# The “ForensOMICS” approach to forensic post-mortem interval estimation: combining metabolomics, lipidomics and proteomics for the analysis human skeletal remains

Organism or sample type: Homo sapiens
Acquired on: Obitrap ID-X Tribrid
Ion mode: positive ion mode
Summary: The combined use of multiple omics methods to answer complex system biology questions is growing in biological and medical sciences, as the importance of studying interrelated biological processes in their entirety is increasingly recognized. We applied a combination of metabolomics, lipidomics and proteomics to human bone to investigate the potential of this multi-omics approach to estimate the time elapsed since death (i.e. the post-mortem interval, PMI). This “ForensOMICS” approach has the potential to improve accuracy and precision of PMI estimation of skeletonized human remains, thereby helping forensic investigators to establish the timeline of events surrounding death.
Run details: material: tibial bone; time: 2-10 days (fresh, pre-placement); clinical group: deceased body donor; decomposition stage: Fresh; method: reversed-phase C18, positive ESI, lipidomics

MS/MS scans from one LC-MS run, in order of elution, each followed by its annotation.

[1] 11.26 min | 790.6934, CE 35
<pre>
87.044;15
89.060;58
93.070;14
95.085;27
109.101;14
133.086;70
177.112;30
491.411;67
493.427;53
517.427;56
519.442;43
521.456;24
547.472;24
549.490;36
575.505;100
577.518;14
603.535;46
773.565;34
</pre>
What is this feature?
Tentative composition C49H92NO6+.
Peak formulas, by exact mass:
603.535 C39H71O4+
577.518 C37H69O4+
575.505 C37H67O4+
549.490 C35H65O4+
547.472 C35H63O4+
521.456 C33H61O4+
519.442 C33H59O4+
517.427 C33H57O4+
493.427 C31H57O4+
491.411 C31H55O4+
109.101 C8H13+
95.085 C7H11+
93.070 C7H9+
87.044 C4H7O2+

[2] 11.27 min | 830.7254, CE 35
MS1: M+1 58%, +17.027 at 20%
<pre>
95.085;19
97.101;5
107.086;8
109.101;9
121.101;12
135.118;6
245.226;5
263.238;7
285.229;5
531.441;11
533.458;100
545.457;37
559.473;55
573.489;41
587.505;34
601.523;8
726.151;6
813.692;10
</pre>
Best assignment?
Lipid: TG 49:4 (C52H92O6, [M+NH4]+). Sum composition; the individual chains are not resolved.
Peak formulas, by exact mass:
587.505 C38H67O4+
573.489 C37H65O4+
559.473 C36H63O4+
545.457 C35H61O4+
533.458 C34H61O4+
531.441 C34H59O4+
263.238 C18H31O+
245.226 C18H29+
135.118 C10H15+
121.101 C9H13+
109.101 C8H13+
107.086 C8H11+
97.101 C7H13+
95.085 C7H11+

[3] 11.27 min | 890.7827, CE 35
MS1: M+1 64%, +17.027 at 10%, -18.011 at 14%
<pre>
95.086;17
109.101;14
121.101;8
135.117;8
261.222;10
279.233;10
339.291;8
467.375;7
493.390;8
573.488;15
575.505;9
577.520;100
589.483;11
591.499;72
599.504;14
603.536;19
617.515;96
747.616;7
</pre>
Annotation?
C55H104NO7+; most likely C55H100O7 as [M+NH4]+. No structure assigned. Estimated probability 0.97.
Peak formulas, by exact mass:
747.616 C46H83O7+
617.515 C39H69O5+
603.536 C39H71O4+
591.499 C37H67O5+
589.483 C37H65O5+
577.520 C37H69O4+
575.505 C37H67O4+
573.488 C37H65O4+
493.390 C30H53O5+
339.291 C21H39O3+
279.233 C18H31O2+
261.222 C18H29O+
135.117 C10H15+
121.101 C9H13+
109.101 C8H13+
95.086 C7H11+

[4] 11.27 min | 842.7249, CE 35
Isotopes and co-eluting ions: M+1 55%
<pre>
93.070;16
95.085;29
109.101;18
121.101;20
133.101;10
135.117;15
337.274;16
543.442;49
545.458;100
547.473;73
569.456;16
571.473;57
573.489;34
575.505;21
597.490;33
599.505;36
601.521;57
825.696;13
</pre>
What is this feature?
Lipid: TG 50:5 (C53H92O6, [M+NH4]+). Only the total of carbons and double bonds is known.
Peak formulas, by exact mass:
825.696 C53H93O6+
601.521 C39H69O4+
599.505 C39H67O4+
597.490 C39H65O4+
575.505 C37H67O4+
573.489 C37H65O4+
571.473 C37H63O4+
569.456 C37H61O4+
547.473 C35H63O4+
545.458 C35H61O4+
543.442 C35H59O4+
337.274 C21H37O3+
135.117 C10H15+
121.101 C9H13+
109.101 C8H13+
95.085 C7H11+
93.070 C7H9+

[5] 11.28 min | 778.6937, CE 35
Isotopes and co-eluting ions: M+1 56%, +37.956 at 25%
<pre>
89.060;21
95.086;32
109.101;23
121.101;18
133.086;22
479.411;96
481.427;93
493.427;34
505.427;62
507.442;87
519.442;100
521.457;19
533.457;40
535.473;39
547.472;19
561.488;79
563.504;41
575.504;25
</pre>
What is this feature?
Lipid: TG 45:2 (C48H88O6, [M+NH4]+). Only the total of carbons and double bonds is known.
Peak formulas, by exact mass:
575.504 C37H67O4+
563.504 C36H67O4+
561.488 C36H65O4+
547.472 C35H63O4+
535.473 C34H63O4+
533.457 C34H61O4+
521.457 C33H61O4+
519.442 C33H59O4+
507.442 C32H59O4+
505.427 C32H57O4+
493.427 C31H57O4+
481.427 C30H57O4+
479.411 C30H55O4+
121.101 C9H13+
109.101 C8H13+
95.086 C7H11+

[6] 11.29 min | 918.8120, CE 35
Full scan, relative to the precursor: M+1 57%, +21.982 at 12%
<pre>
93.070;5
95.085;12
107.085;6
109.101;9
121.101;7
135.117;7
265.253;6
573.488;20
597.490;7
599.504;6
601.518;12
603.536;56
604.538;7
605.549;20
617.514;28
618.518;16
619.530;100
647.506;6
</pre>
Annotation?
Composition C57H108NO7+; not identified further. Estimated probability 0.98.
Peak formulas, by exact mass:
619.530 C39H71O5+
617.514 C39H69O5+
605.549 C39H73O4+
603.536 C39H71O4+
601.518 C39H69O4+
573.488 C37H65O4+
265.253 C18H33O+
135.117 C10H15+
121.101 C9H13+
109.101 C8H13+
107.085 C8H11+
95.085 C7H11+
93.070 C7H9+

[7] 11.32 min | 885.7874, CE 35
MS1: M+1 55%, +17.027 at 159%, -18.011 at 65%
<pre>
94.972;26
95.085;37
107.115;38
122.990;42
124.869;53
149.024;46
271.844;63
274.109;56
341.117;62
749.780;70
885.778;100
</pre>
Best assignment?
No confident match or formula.

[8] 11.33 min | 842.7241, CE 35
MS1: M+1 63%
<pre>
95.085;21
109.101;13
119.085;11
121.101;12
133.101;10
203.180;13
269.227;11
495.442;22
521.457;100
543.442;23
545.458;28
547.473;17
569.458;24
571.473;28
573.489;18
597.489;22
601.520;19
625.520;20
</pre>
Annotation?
Lipid: TG 50:5 (C53H92O6, [M+NH4]+). Sum composition; the individual chains are not resolved.
Peak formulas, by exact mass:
625.520 C41H69O4+
601.520 C39H69O4+
597.489 C39H65O4+
573.489 C37H65O4+
571.473 C37H63O4+
569.458 C37H61O4+
547.473 C35H63O4+
545.458 C35H61O4+
543.442 C35H59O4+
521.457 C33H61O4+
495.442 C31H59O4+
269.227 C20H29+
203.180 C15H23+
121.101 C9H13+
119.085 C9H11+
109.101 C8H13+
95.085 C7H11+

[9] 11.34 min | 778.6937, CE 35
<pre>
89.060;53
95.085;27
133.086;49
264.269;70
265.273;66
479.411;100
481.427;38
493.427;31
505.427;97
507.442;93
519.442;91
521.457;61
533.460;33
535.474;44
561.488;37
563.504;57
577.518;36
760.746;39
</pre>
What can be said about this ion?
Composition C48H92NO6+; not identified further. Class: Glycerolipids. Estimated probability 0.99.
Peak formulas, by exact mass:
577.518 C37H69O4+
563.504 C36H67O4+
561.488 C36H65O4+
535.474 C34H63O4+
521.457 C33H61O4+
519.442 C33H59O4+
507.442 C32H59O4+
505.427 C32H57O4+
493.427 C31H57O4+
481.427 C30H57O4+
479.411 C30H55O4+
264.269 C18H34N+
95.085 C7H11+

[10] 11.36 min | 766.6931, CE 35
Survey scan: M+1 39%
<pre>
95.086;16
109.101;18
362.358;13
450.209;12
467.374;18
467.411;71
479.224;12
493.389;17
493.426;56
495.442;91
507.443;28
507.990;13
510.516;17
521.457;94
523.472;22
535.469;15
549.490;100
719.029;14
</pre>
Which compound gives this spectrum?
[M+NH4]+ of TG 44:1, C47H88O6 (rule-based lipid annotation). Only the total of carbons and double bonds is known.
Peak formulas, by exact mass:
549.490 C35H65O4+
523.472 C33H63O4+
521.457 C33H61O4+
507.443 C32H59O4+
495.442 C31H59O4+
493.426 C31H57O4+
467.411 C29H55O4+
467.374 C28H51O5+
109.101 C8H13+
95.086 C7H11+

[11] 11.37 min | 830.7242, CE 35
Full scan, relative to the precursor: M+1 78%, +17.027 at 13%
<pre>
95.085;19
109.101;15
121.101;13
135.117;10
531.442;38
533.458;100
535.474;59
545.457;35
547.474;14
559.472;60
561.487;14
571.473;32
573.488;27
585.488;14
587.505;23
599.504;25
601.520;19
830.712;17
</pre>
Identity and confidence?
triacylglycerol; TG 49:4; C52H92O6; [M+NH4]+.
Peak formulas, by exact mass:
601.520 C39H69O4+
599.504 C39H67O4+
587.505 C38H67O4+
585.488 C38H65O4+
573.488 C37H65O4+
571.473 C37H63O4+
561.487 C36H65O4+
559.472 C36H63O4+
547.474 C35H63O4+
545.457 C35H61O4+
535.474 C34H63O4+
533.458 C34H61O4+
531.442 C34H59O4+
135.117 C10H15+
121.101 C9H13+
109.101 C8H13+
95.085 C7H11+

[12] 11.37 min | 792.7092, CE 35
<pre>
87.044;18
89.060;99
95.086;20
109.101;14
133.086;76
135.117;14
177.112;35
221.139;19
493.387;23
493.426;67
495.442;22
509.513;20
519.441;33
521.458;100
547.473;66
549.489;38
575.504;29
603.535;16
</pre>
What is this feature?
Tentative composition C49H94NO6+.
Peak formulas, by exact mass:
603.535 C39H71O4+
575.504 C37H67O4+
549.489 C35H65O4+
547.473 C35H63O4+
521.458 C33H61O4+
519.441 C33H59O4+
495.442 C31H59O4+
493.426 C31H57O4+
493.387 C30H53O5+
135.117 C10H15+
109.101 C8H13+
95.086 C7H11+
87.044 C4H7O2+

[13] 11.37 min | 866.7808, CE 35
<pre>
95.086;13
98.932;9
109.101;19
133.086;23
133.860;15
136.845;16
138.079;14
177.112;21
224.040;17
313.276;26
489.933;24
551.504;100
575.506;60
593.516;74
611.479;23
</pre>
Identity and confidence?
Composition C53H104NO7+; not identified further. Class: Glycerolipids. Estimated probability 0.95.
Peak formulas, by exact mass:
593.516 C37H69O5+
551.504 C35H67O4+
313.276 C22H35N+•
109.101 C8H13+
95.086 C7H11+

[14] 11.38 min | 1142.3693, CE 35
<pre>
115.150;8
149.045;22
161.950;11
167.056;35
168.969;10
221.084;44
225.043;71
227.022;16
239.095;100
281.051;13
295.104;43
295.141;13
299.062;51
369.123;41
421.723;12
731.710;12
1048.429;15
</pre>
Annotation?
Unassigned.

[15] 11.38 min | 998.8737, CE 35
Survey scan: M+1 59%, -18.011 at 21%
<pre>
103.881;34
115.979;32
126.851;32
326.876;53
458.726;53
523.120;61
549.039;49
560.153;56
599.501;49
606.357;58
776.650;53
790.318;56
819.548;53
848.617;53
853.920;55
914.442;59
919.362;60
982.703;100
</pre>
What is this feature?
No confident match or formula.

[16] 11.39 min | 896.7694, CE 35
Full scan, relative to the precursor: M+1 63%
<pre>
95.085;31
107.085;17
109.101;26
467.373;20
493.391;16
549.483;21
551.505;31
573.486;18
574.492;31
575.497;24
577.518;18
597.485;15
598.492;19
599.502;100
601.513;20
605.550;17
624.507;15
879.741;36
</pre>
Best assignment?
Lipid: TG 54:6 (C57H98O6, [M+NH4]+). Sum composition; the individual chains are not resolved.
Peak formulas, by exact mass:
879.741 C57H99O6+
605.550 C39H73O4+
599.502 C39H67O4+
577.518 C37H69O4+
573.486 C37H65O4+
551.505 C35H67O4+
493.391 C30H53O5+
467.373 C28H51O5+
109.101 C8H13+
107.085 C8H11+
95.085 C7H11+

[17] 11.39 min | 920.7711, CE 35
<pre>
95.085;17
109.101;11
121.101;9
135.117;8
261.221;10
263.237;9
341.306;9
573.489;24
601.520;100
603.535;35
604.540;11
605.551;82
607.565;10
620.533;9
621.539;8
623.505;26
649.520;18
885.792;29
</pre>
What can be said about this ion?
Tentative composition C59H102NO6+.
Peak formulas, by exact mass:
649.520 C43H69O4+
623.505 C41H67O4+
607.565 C39H75O4+
605.551 C39H73O4+
603.535 C39H71O4+
601.520 C39H69O4+
573.489 C37H65O4+
341.306 C21H41O3+
263.237 C18H31O+
261.221 C18H29O+
135.117 C10H15+
121.101 C9H13+
109.101 C8H13+
95.085 C7H11+

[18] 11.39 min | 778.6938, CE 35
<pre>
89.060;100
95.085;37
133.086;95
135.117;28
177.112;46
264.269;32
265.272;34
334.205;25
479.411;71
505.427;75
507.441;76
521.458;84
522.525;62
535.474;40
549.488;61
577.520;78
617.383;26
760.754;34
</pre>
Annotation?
Composition C48H92NO6+; not identified further. Estimated probability 0.92.
Peak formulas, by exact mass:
577.520 C37H69O4+
549.488 C35H65O4+
535.474 C34H63O4+
522.525 C34H68NO2+
521.458 C33H61O4+
507.441 C32H59O4+
505.427 C32H57O4+
479.411 C30H55O4+
264.269 C18H34N+
135.117 C10H15+
95.085 C7H11+

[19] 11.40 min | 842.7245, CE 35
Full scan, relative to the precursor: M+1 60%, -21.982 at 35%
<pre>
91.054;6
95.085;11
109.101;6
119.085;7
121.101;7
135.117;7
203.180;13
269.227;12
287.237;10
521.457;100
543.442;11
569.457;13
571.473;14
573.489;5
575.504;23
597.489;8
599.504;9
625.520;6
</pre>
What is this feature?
Level 3: TG 50:5 | C53H92O6 | [M+NH4]+.
Peak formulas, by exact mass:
625.520 C41H69O4+
599.504 C39H67O4+
597.489 C39H65O4+
575.504 C37H67O4+
573.489 C37H65O4+
571.473 C37H63O4+
569.457 C37H61O4+
543.442 C35H59O4+
521.457 C33H61O4+
287.237 C20H31O+
269.227 C20H29+
203.180 C15H23+
135.117 C10H15+
121.101 C9H13+
119.085 C9H11+
109.101 C8H13+
95.085 C7H11+
91.054 C7H7+

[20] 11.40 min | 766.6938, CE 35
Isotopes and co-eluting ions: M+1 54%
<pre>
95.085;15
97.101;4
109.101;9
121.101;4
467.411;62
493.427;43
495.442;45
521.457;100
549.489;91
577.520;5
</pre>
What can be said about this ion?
Lipid: TG 44:1 (C47H88O6, [M+NH4]+). Only the total of carbons and double bonds is known.
Peak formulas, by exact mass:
577.520 C37H69O4+
549.489 C35H65O4+
521.457 C33H61O4+
495.442 C31H59O4+
493.427 C31H57O4+
467.411 C29H55O4+
121.101 C9H13+
109.101 C8H13+
97.101 C7H13+
95.085 C7H11+

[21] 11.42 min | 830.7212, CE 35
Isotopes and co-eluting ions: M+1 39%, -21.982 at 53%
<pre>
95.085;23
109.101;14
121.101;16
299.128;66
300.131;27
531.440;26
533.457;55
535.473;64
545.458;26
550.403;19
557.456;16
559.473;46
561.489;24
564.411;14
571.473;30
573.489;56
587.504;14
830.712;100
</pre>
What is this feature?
Level 3: TG 49:4 | C52H92O6 | [M+NH4]+. Only the total of carbons and double bonds is known.
Peak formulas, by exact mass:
587.504 C38H67O4+
573.489 C37H65O4+
571.473 C37H63O4+
561.489 C36H65O4+
559.473 C36H63O4+
557.456 C36H61O4+
545.458 C35H61O4+
535.473 C34H63O4+
533.457 C34H61O4+
531.440 C34H59O4+
299.128 C18H19O4+
121.101 C9H13+
109.101 C8H13+
95.085 C7H11+

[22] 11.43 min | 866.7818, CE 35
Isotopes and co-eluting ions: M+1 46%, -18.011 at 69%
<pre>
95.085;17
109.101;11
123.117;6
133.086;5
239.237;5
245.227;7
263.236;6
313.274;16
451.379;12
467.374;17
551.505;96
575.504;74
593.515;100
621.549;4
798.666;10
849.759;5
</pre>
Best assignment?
Tentative composition C53H104NO7+.
Peak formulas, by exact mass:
593.515 C37H69O5+
551.505 C35H67O4+
467.374 C28H51O5+
451.379 C28H51O4+
313.274 C19H37O3+
263.236 C18H31O+
245.227 C18H29+
239.237 C16H31O+
123.117 C9H15+
109.101 C8H13+
95.085 C7H11+

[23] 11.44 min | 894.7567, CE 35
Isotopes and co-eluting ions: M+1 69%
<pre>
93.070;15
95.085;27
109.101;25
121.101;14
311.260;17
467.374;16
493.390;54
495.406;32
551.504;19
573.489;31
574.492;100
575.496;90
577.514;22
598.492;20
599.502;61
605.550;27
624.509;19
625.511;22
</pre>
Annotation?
Level 3: TG 54:7 | C57H96O6 | [M+NH4]+. Sum composition; the individual chains are not resolved.
Peak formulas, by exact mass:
605.550 C39H73O4+
599.502 C39H67O4+
573.489 C37H65O4+
551.504 C35H67O4+
495.406 C30H55O5+
493.390 C30H53O5+
467.374 C28H51O5+
311.260 C22H33N+•
121.101 C9H13+
109.101 C8H13+
95.085 C7H11+
93.070 C7H9+

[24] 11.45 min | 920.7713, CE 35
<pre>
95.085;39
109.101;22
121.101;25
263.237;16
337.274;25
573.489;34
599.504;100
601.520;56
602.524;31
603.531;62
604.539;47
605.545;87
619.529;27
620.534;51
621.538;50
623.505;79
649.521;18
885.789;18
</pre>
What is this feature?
Tentative composition C59H102NO6+.
Peak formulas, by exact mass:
649.521 C43H69O4+
623.505 C41H67O4+
619.529 C39H71O5+
601.520 C39H69O4+
599.504 C39H67O4+
573.489 C37H65O4+
337.274 C21H37O3+
263.237 C18H31O+
121.101 C9H13+
109.101 C8H13+
95.085 C7H11+

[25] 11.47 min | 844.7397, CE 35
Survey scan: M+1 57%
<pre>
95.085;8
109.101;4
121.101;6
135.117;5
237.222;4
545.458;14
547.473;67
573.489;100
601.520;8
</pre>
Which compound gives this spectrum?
Lipid: TG 50:4 (C53H94O6, [M+NH4]+). Only the total of carbons and double bonds is known.
Peak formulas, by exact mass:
601.520 C39H69O4+
573.489 C37H65O4+
547.473 C35H63O4+
545.458 C35H61O4+
237.222 C16H29O+
135.117 C10H15+
121.101 C9H13+
109.101 C8H13+
95.085 C7H11+

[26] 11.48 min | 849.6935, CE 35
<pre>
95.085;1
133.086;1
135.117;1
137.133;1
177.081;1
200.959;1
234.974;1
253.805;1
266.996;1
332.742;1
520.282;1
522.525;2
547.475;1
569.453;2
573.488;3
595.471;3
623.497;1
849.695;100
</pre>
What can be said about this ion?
Tentative composition C53H94NaO6+.
Peak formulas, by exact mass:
849.695 C53H94NaO6+ precursor
573.488 C37H65O4+
569.453 C35H62NaO4+
137.133 C10H17+
135.117 C10H15+
95.085 C7H11+

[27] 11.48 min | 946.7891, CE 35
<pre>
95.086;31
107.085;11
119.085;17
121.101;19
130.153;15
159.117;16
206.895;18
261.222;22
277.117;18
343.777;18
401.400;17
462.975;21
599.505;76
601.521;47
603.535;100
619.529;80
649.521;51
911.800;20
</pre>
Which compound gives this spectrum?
C61H104NO6+; most likely C61H100O6 as [M+NH4]+. No structure assigned. Class: Glycerolipids. Estimated probability 0.98.
Peak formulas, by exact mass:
649.521 C43H69O4+
619.529 C39H71O5+
603.535 C39H71O4+
601.521 C39H69O4+
599.505 C39H67O4+
401.400 C25H53O3+
261.222 C18H29O+
159.117 C12H15+
121.101 C9H13+
119.085 C9H11+
107.085 C8H11+
95.086 C7H11+

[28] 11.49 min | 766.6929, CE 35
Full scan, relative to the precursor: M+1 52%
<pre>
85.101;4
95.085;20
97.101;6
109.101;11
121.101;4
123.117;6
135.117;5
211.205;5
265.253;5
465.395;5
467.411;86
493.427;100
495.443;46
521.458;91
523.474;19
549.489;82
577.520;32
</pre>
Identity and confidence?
Level 3: TG 44:1 | C47H88O6 | [M+NH4]+. Only the total of carbons and double bonds is known.
Peak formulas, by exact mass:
577.520 C37H69O4+
549.489 C35H65O4+
523.474 C33H63O4+
521.458 C33H61O4+
495.443 C31H59O4+
493.427 C31H57O4+
467.411 C29H55O4+
465.395 C29H53O4+
265.253 C18H33O+
211.205 C14H27O+
135.117 C10H15+
123.117 C9H15+
121.101 C9H13+
109.101 C8H13+
97.101 C7H13+
95.085 C7H11+
85.101 C6H13+

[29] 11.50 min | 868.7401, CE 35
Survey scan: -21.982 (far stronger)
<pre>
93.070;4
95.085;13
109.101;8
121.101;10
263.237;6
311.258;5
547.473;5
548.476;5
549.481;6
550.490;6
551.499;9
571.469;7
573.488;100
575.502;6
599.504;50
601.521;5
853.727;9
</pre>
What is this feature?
Tentative composition C55H98NO6+.
Peak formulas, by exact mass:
601.521 C39H69O4+
599.504 C39H67O4+
575.502 C37H67O4+
573.488 C37H65O4+
547.473 C35H63O4+
311.258 C19H35O3+
263.237 C18H31O+
121.101 C9H13+
109.101 C8H13+
95.085 C7H11+
93.070 C7H9+
